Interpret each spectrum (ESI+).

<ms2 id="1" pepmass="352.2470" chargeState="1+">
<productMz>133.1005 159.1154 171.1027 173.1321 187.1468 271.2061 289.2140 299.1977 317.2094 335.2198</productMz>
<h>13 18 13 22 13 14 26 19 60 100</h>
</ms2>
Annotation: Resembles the [M+NH4]+ spectrum of Isolactarorufin (CC1(C)CC2C(C1)C(C)(O)C13CC1(COC3=O)C2O, m/z 284.1856); the precursor differs by +C5H8. 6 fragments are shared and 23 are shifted. Likely C20H30O4, observed as [M+NH4]+. The scaffold is a hypothesis. Eluted at 281 s.
Annotated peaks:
- 159.1154: C12H15+
- 173.1321: C13H17+
- 187.1468: C14H19+
- 271.2061: C19H27O+ (loss of CH7NO3)
- 289.2140: C19H29O2+ (loss of CH5NO2)
- 299.1977: C20H27O2+ (loss of 2 H2O + NH3)
- 317.2094: C20H29O3+ (loss of H2O + NH3)
- 335.2198: C20H31O4+ (loss of NH3)

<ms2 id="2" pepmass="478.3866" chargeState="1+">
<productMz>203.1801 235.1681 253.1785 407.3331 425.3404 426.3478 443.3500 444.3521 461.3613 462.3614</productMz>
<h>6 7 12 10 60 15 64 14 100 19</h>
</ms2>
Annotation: Ion C29H52NO4+, likely [M+NH4]+ of C29H48O4; structure open. Eluted at 304 s.
Annotated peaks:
- 203.1801: C15H23+
- 235.1681: C15H23O2+
- 253.1785: C15H25O3+
- 407.3331: C29H43O+ (loss of H9NO3)
- 425.3404: C29H45O2+ (loss of 2 H2O + NH3)
- 443.3500: C29H47O3+ (loss of H2O + NH3)
- 461.3613: C29H49O4+ (loss of NH3)
- 462.3614: C28H48NO4+ (loss of CH4)

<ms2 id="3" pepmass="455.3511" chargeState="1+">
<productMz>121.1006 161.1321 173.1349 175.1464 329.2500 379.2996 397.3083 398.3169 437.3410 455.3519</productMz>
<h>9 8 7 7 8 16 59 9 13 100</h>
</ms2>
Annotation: Ion formula C30H47O3+; adduct and structure open. Eluted at 305 s.
Annotated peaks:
- 175.1464: C13H19+
- 329.2500: C22H33O2+
- 379.2996: C27H39O+ (loss of C3H8O2)
- 397.3083: C27H41O2+ (loss of C3H6O)
- 437.3410: C30H45O2+ (loss of H2O)
- 455.3519: precursor

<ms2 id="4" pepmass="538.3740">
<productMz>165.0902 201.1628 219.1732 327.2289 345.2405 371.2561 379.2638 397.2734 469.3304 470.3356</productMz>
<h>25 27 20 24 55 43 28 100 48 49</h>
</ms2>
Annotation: Unassigned. Eluted at 305 s.

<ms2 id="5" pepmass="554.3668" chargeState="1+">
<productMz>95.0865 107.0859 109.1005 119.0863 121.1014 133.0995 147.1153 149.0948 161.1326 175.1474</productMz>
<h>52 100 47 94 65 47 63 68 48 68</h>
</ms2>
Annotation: Ion formula C30H52NO8+; adduct and structure open. Eluted at 323 s.
Annotated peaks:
- 95.0865: C7H11+
- 107.0859: C8H11+
- 109.1005: C8H13+
- 119.0863: C9H11+
- 147.1153: C11H15+
- 149.0948: C10H13O+
- 175.1474: C13H19+

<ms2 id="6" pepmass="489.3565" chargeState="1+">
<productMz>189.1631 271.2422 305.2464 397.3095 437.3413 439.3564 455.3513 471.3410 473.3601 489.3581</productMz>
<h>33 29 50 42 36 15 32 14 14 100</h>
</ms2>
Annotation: Ion formula C30H49O5+; adduct and structure open. Eluted at 326 s.
Annotated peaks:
- 189.1631: C14H21+
- 271.2422: C20H31+
- 305.2464: C20H33O2+
- 397.3095: C27H41O2+ (loss of C3H8O3)
- 471.3410: C30H47O4+ (loss of H2O)
- 489.3581: precursor

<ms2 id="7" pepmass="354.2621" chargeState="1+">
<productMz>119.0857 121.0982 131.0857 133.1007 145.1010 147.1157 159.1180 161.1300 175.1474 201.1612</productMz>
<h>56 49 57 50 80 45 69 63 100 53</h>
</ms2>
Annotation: Ion formula C20H36NO4+; adduct and structure open. Eluted at 331 s.
Annotated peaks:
- 119.0857: C9H11+
- 131.0857: C10H11+
- 145.1010: C11H13+
- 147.1157: C11H15+
- 159.1180: C12H15+
- 175.1474: C13H19+

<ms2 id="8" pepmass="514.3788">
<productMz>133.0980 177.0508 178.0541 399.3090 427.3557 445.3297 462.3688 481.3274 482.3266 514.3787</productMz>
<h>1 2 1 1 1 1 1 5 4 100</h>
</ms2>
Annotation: No annotation. Eluted at 331 s.

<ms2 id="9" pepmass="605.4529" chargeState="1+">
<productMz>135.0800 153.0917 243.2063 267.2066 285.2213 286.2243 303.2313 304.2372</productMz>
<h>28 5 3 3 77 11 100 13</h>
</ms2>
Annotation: Ion formula C40H61O4+; adduct and structure open. Eluted at 348 s.
Annotated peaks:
- 135.0800: C9H11O+
- 153.0917: C9H13O2+
- 285.2213: C20H29O+
- 303.2313: C20H31O2+

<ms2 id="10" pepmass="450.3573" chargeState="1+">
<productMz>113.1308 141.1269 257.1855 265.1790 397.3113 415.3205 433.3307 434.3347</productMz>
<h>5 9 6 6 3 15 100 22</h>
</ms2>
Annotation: Ion C27H48NO4+, likely [M+NH4]+ of C27H44O4; structure open. Eluted at 351 s.
Annotated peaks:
- 113.1308: C8H17+
- 141.1269: C9H17O+
- 265.1790: C16H25O3+
- 415.3205: C27H43O3+ (loss of H2O + NH3)
- 433.3307: C27H45O4+ (loss of NH3)

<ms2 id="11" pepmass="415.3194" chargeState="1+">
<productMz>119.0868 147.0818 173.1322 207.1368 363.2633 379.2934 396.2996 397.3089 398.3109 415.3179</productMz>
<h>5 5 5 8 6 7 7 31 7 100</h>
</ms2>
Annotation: Ion formula C27H43O3+; adduct and structure open. Eluted at 352 s.
Annotated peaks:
- 119.0868: C9H11+
- 147.0818: C10H11O+
- 173.1322: C13H17+
- 207.1368: C13H19O2+
- 363.2633: C26H35O+ (loss of CH8O2)
- 397.3089: C27H41O2+ (loss of H2O)
- 415.3179: precursor

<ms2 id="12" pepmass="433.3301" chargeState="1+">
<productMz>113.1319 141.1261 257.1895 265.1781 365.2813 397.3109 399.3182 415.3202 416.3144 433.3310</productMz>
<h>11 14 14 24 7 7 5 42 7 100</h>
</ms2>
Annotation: Ion formula probably C27H45O4+. Eluted at 353 s.
Annotated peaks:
- 113.1319: C8H17+
- 141.1261: C9H17O+
- 257.1895: C18H25O+
- 265.1781: C16H25O3+
- 365.2813: C26H37O+ (loss of CH8O3)
- 397.3109: C27H41O2+ (loss of 2 H2O)
- 415.3202: C27H43O3+ (loss of H2O)
- 433.3310: precursor

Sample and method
Organism: Euphorbia milii
Mass spectrometer: Maxis II q-TOF
Preparation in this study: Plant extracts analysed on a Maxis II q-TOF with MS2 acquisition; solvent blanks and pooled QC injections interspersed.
Dataset: Various plant parts
Tags: Euphorbia, LC-MS
Repository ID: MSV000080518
